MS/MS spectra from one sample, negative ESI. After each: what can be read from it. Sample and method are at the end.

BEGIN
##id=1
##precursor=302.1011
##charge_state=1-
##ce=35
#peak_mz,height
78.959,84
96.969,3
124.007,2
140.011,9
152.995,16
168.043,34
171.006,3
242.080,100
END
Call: The ion is C9H21NO8P-. Likely class: Organic phosphoric acids and derivatives. It comes off at 41 s.
Possible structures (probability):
- Glycero-3-phosphocholine, C[N+](C)(C)CCOP(=O)([O-])OCC(O)CO as [M+HCOO]-: 0.28
- CN(C)CCOP(=O)(O)OCC(O)CO as [M+CH3COO]-: 0.09
- beta-glycerylphosphocholine, C[N+](C)(C)CCOP(=O)([O-])OC(CO)CO as [M+HCOO]-: 0.05
- other: 0.58
Peak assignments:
- 242.080: C7H17NO6P-
- 168.043: C4H11NO4P-
- 152.995: C3H6O5P-
- 140.011: C2H7NO4P-
- 78.959: O3P-

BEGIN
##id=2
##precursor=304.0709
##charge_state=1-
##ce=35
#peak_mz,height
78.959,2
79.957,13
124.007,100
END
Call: The ion is C8H18NO9S-. This ion alone may not settle the call. It comes off at 43 s.
Peak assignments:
- 124.007: C2H6NO3S-

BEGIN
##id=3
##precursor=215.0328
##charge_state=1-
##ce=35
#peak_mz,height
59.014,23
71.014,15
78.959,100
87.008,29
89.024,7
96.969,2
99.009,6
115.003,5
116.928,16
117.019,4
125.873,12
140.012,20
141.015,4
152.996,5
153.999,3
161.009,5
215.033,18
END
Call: C5H12O7P-; most likely C5H13O7P as [M-H]-. No structure assigned. It comes off at 44 s.
Possible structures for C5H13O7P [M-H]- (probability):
- 2-C-Methylerythritol 4-phosphate, CC(O)(CO)C(O)COP(=O)(O)O: 0.30
- 1-hydroxy-pentane-3,4-diol-5-phosphate, O=P(O)(O)OCC(O)C(O)CCO: 0.08
- [2-hydroxy-3-(2-hydroxyethoxy)propyl] dihydrogen phosphate, O=P(O)(O)OCC(O)COCCO: 0.07
- 2,3-dihydroxypropyl 2-hydroxyethyl hydrogen phosphate, O=P(O)(OCCO)OCC(O)CO: 0.05
- other: 0.50
Peak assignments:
- 215.033: precursor
- 152.996: C3H6O5P-
- 115.003: C4H3O4-
- 99.009: C4H3O3-
- 89.024: C3H5O3-
- 87.008: C3H3O3-
- 78.959: O3P-
- 71.014: C3H3O2-
- 59.014: C2H3O2-

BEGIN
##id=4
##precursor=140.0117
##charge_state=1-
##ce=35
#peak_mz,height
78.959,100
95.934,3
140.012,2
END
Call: The ion is C2H7NO4P-. Possibly formed in the source. It comes off at 44 s.
Peak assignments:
- 140.012: precursor
- 78.959: O3P-

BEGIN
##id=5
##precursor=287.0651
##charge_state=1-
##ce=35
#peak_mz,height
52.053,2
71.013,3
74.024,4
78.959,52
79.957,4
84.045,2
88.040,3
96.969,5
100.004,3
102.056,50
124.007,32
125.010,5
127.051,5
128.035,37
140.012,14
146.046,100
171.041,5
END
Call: Level 4: C7H16N2O8P-. It comes off at 45 s.
Peak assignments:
- 171.041: C6H7N2O4-
- 146.046: C5H8NO4-
- 140.012: C2H7NO4P-
- 128.035: C5H6NO3-
- 127.051: C5H7N2O2-
- 102.056: C4H8NO2-
- 96.969: H2O4P-
- 78.959: O3P-

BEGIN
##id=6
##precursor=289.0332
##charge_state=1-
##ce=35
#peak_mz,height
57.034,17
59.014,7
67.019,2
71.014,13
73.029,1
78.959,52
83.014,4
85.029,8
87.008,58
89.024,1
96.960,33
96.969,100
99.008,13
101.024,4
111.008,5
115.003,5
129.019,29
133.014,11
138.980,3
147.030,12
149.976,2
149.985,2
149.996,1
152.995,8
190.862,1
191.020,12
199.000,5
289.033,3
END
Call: The ion is C7H14O10P-. Likely class: Organooxygen compounds. It comes off at 58 s.
Peak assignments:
- 289.033: precursor
- 199.000: C4H8O7P-
- 191.020: C6H7O7-
- 152.995: C3H6O5P-
- 147.030: C5H7O5-
- 133.014: C4H5O5-
- 129.019: C5H5O4-
- 115.003: C4H3O4-
- 111.008: C5H3O3-
- 99.008: C4H3O3-
- 96.969: H2O4P-
- 87.008: C3H3O3-
- 85.029: C4H5O2-
- 83.014: C4H3O2-
- 78.959: O3P-
- 71.014: C3H3O2-
- 59.014: C2H3O2-
- 57.034: C3H5O-

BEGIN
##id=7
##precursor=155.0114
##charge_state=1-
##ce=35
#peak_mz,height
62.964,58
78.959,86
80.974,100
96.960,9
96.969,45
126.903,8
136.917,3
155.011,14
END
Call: The ion is C3H8O5P-. It comes off at 66 s.
Peak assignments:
- 155.011: precursor
- 96.969: H2O4P-
- 80.974: H2O3P-
- 78.959: O3P-

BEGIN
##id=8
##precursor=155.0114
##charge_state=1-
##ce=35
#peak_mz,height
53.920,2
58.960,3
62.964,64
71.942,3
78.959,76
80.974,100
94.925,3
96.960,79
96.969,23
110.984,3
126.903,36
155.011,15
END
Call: The ion is C3H8O5P-. It comes off at 110 s.
Peak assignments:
- 155.011: precursor
- 96.969: H2O4P-
- 80.974: H2O3P-
- 78.959: O3P-

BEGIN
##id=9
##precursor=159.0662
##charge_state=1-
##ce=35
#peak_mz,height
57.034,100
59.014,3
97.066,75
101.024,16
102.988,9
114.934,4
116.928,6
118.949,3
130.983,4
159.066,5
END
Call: The ion is C7H11O4-. It comes off at 269 s.
Peak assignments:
- 159.066: precursor
- 101.024: C4H5O3-
- 97.066: C6H9O-
- 57.034: C3H5O-

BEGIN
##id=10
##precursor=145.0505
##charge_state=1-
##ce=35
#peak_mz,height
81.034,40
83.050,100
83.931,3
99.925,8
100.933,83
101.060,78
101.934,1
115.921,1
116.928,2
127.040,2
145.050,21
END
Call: The ion is C6H9O4-. Likely class: Fatty Acyls. It comes off at 319 s.
Peak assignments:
- 145.050: precursor
- 101.060: C5H9O2-
- 83.050: C5H7O-
- 81.034: C5H5O-

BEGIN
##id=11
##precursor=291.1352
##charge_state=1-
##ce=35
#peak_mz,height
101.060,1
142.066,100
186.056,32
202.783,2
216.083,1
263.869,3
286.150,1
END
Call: Tentative composition C15H19N2O4-. It comes off at 330 s.
Peak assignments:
- 186.056: C11H8NO2-
- 142.066: C10H8N-

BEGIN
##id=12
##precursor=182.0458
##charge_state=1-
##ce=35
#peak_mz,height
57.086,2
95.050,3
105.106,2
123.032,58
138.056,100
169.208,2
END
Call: C8H8NO4-; most likely C8H9NO4 as [M-H]-. No structure assigned. It comes off at 359 s.
Peak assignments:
- 138.056: C7H8NO2-
- 123.032: C6H5NO2-•

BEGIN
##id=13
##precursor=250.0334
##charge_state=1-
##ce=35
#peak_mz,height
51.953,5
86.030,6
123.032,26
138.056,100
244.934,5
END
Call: The ion is C9H9NNaO6-. This ion alone may not settle the call. It comes off at 361 s.
Peak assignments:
- 138.056: C7H8NO2-
- 123.032: C6H5NO2-•

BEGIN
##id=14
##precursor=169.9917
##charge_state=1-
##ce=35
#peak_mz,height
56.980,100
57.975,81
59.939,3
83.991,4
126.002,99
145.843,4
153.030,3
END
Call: C6H4NO3S-; most likely C6H5NO3S as [M-H]-. No structure assigned. It comes off at 378 s.
Possible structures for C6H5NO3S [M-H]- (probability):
- 2-acetyl-1,3-thiazole-4-carboxylic acid, CC(=O)c1nc(C(=O)O)cs1: 0.23
- 5-acetyl-1,3-thiazole-2-carboxylic acid, CC(=O)c1cnc(C(=O)O)s1: 0.04
- 2-acetyl-1,3-thiazole-5-carboxylic acid, CC(=O)c1ncc(C(=O)O)s1: 0.03
- other: 0.70
Peak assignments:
- 126.002: C5H4NOS-
- 83.991: C3H2NS-
- 57.975: CNS-
- 56.980: C2HS-

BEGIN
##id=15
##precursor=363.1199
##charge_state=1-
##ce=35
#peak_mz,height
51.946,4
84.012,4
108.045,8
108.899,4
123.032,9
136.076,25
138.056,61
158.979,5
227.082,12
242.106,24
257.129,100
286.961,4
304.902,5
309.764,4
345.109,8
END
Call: Tentative composition C17H19N2O7-. It comes off at 425 s.
Peak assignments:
- 345.109: C17H17N2O6-
- 257.129: C15H17N2O2-
- 242.106: C14H14N2O2-•
- 227.082: C13H11N2O2-
- 138.056: C7H8NO2-
- 136.076: C8H10NO-
- 108.045: C6H6NO-

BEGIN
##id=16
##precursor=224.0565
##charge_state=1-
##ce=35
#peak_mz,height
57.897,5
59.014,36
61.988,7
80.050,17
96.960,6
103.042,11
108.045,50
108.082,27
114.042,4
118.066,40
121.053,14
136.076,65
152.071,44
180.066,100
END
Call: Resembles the [M-H]- spectrum of 3-[5-acetyl-4-(carboxymethyl)-1H-pyrrol-3-yl]propanoic acid (CC(=O)c1[nH]cc(CCC(=O)O)c1CC(=O)O, m/z 238.0721); the precursor differs by -CH2. 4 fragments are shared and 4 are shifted. Formula C10H11NO5, [M-H]-. Reads as one CH2 fewer (demethylated form or lower homolog). The link is tentative. It comes off at 455 s.
Peak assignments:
- 180.066: C9H10NO3-
- 152.071: C8H10NO2-
- 136.076: C8H10NO-
- 121.053: C7H7NO-•
- 118.066: C8H8N-
- 108.082: C7H10N-
- 108.045: C6H6NO-
- 80.050: C5H6N-
- 59.014: C2H3O2-

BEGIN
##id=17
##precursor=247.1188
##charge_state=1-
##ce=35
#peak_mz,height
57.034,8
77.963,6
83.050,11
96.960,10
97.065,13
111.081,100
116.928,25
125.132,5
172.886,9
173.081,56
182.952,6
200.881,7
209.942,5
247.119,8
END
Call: The ion is C11H19O6-. Likely class: Hydroxy acids and derivatives. It comes off at 457 s.
Peak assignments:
- 247.119: precursor
- 173.081: C8H13O4-
- 111.081: C7H11O-
- 97.065: C6H9O-
- 83.050: C5H7O-
- 57.034: C3H5O-

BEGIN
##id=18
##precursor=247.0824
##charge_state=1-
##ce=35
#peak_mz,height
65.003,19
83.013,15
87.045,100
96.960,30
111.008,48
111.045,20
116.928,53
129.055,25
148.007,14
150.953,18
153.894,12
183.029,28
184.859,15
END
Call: C10H15O7-; most likely C10H16O7 as [M-H]-. No structure assigned. It comes off at 466 s.
Possible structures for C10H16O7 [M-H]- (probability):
- CCOC(=O)CC(O)(CC(=O)OCC)C(=O)O: 0.49
- 5-ethoxy-3-ethoxycarbonyl-3-hydroxy-5-oxopentanoic acid, CCOC(=O)CC(O)(CC(=O)O)C(=O)OCC: 0.19
- other: 0.32
Peak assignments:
- 183.029: C8H7O5-
- 129.055: C6H9O3-
- 111.045: C6H7O2-
- 111.008: C5H3O3-
- 87.045: C4H7O2-
- 83.013: C4H3O2-
- 65.003: C4HO-

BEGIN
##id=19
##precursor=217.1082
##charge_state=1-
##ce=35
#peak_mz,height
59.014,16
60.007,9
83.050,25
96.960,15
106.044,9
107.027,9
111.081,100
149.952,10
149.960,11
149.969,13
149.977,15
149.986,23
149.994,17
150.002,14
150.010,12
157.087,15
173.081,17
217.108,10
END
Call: The ion is C10H17O5-. It comes off at 473 s.
Peak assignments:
- 217.108: precursor
- 173.081: C8H13O4-
- 157.087: C8H13O3-
- 111.081: C7H11O-
- 83.050: C5H7O-
- 59.014: C2H3O2-

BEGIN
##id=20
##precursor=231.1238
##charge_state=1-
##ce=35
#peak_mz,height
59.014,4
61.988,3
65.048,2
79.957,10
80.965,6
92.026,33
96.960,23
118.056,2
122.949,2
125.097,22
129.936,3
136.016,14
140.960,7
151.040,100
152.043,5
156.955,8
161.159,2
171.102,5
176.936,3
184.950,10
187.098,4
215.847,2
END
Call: The ion is C11H19O5-. It comes off at 505 s.
Peak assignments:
- 171.102: C9H15O3-
- 151.040: C8H7O3-
- 125.097: C8H13O-
- 92.026: C6H4O-•

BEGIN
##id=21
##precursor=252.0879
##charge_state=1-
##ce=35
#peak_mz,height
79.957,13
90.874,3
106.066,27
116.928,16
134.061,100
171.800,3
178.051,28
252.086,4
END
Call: The ion is C12H14NO5-. It comes off at 512 s.
Peak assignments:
- 252.086: precursor
- 178.051: C9H8NO3-
- 134.061: C8H8NO-
- 106.066: C7H8N-

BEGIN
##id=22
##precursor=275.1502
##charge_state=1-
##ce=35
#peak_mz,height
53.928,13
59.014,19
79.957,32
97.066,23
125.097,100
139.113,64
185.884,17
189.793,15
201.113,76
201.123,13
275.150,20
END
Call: The ion is C13H23O6-. It comes off at 515 s.
Peak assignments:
- 275.150: precursor
- 201.113: C10H17O4-
- 139.113: C9H15O-
- 125.097: C8H13O-
- 97.066: C6H9O-
- 59.014: C2H3O2-

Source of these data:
Sample origin: Homo sapiens
Mass spectrometer: Thermo Fusion Tribrid Orbitrap
Study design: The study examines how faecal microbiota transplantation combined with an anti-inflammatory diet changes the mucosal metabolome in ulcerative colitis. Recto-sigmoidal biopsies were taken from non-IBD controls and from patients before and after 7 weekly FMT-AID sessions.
Material: colon biopsy
Treatment: none (non-IBD control)
Clinical group: non-IBD control
This injection: factor: Control; chromatography: Reversed phase; ACQUITY UPLC CSH C18 (100 x 1 mm, 1.7 um)
Data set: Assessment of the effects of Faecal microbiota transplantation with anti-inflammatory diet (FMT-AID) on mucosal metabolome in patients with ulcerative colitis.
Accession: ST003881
